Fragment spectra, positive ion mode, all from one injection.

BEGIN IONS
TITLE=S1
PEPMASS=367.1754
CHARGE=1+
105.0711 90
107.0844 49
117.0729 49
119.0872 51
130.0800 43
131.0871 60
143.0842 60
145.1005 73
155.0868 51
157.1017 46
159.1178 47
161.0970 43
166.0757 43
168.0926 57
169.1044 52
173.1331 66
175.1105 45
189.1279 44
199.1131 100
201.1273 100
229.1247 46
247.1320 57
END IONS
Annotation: Main product ions: 201.1273 C14H17O+, 199.1131 C14H15O+, 105.0711 C8H9+. Formula C19H26O7, ion [M+H]+. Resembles Diacetoxyscirpenol (CC(=O)OCC12CCC(C)=CC1OC1C(O)C(OC(C)=O)C2(C)C12CO2) but not peak for peak; possibly an isomer. Class: Lipids and lipid-like molecules > Prenol lipids. Elutes at 4.3 min.

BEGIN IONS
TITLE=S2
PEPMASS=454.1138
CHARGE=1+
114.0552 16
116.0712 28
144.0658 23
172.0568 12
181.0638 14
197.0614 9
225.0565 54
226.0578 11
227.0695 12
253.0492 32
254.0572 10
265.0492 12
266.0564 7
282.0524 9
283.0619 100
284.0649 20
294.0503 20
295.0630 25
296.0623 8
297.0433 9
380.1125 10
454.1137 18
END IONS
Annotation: Assigned ions: 283.0619 C16H11O5+, 225.0565 C14H9O3+. The ion is C23H20NO9+. Likely class: Aurone flavonoids. Elutes at 4.4 min.

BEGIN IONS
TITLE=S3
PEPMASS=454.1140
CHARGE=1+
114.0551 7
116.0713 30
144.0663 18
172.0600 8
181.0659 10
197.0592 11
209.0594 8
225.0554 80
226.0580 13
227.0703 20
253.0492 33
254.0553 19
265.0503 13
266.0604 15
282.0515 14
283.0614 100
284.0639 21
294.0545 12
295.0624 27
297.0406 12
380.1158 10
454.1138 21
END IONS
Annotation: Peaks explained: 283.0614 C16H11O5+, 253.0492 C15H9O4+, 225.0554 C14H9O3+. The ion is C23H20NO9+. Likely class: Aurone flavonoids. Elutes at 4.4 min.

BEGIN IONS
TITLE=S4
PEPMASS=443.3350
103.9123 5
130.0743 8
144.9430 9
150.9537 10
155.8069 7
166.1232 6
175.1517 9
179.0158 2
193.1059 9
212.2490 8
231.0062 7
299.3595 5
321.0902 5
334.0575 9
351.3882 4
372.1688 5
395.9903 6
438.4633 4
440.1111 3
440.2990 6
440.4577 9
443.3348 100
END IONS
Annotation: Not annotated. Elutes at 6.8 min.

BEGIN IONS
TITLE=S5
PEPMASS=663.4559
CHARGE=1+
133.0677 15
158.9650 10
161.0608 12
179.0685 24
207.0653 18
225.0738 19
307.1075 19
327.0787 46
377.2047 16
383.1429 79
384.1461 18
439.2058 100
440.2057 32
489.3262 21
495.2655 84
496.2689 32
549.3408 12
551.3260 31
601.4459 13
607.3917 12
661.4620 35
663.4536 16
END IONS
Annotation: Fragment formulas: 495.2655 C30H40O4P+, 439.2058 C26H32O4P+. The ion is C42H64O4P+. Likely class: Organic phosphoric acids and derivatives. Elutes at 8.4 min.
Structure candidates for C42H63O4P [M+H]+, most likely first: Tris(2,4-di-tert-butylphenyl)phosphate, CC(C)(C)c1ccc(OP(=O)(Oc2ccc(C(C)(C)C)cc2C(C)(C)C)Oc2ccc(C(C)(C)C)cc2C(C)(C)C)c(C(C)(C)C)c1 0.20 | tris(2,5-ditert-butylphenyl) phosphate, CC(C)(C)c1ccc(C(C)(C)C)c(OP(=O)(Oc2cc(C(C)(C)C)ccc2C(C)(C)C)Oc2cc(C(C)(C)C)ccc2C(C)(C)C)c1 0.03 | something else 0.77

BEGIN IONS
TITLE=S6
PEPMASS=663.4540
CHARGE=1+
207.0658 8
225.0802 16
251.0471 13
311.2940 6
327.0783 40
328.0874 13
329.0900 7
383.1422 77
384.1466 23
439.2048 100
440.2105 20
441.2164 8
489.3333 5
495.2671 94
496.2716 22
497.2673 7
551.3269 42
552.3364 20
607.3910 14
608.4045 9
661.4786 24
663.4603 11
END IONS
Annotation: Fragments: 551.3269 C34H48O4P+, 495.2671 C30H40O4P+, 439.2048 C26H32O4P+, 383.1422 C22H24O4P+. Formula C42H63O4P, ion [M+H]+. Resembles Tris(2,4-di-tert-butylphenyl)phosphate (CC(C)(C)c1ccc(OP(=O)(Oc2ccc(C(C)(C)C)cc2C(C)(C)C)Oc2ccc(C(C)(C)C)cc2C(C)(C)C)c(C(C)(C)C)c1) but not peak for peak; possibly an isomer. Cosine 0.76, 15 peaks. Elutes at 8.5 min.

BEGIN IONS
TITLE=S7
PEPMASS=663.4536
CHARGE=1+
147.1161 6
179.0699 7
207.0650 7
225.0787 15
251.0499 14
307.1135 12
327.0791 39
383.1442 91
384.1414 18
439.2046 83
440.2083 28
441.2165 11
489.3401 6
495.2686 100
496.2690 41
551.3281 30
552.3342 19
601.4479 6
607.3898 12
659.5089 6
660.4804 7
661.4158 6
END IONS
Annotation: Peaks explained: 495.2686 C30H40O4P+, 383.1442 C22H24O4P+. Level 3: C42H63O4P | [M+H]+ | Tris(2,4-di-tert-butylphenyl)phosphate or isomer | CC(C)(C)c1ccc(OP(=O)(Oc2ccc(C(C)(C)C)cc2C(C)(C)C)Oc2ccc(C(C)(C)C)cc2C(C)(C)C)c(C(C)(C)C)c1. Belongs to Organic phosphoric acids and derivatives. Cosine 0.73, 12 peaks. Elutes at 8.5 min.

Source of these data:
MS platform: maXis
Study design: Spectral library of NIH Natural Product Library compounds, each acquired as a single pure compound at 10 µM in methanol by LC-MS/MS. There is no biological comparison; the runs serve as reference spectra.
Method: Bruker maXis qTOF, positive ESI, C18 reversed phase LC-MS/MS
Material: natural product library compound MLS001048998
Run type: standard
Study: NIH Natural Products Library
MassIVE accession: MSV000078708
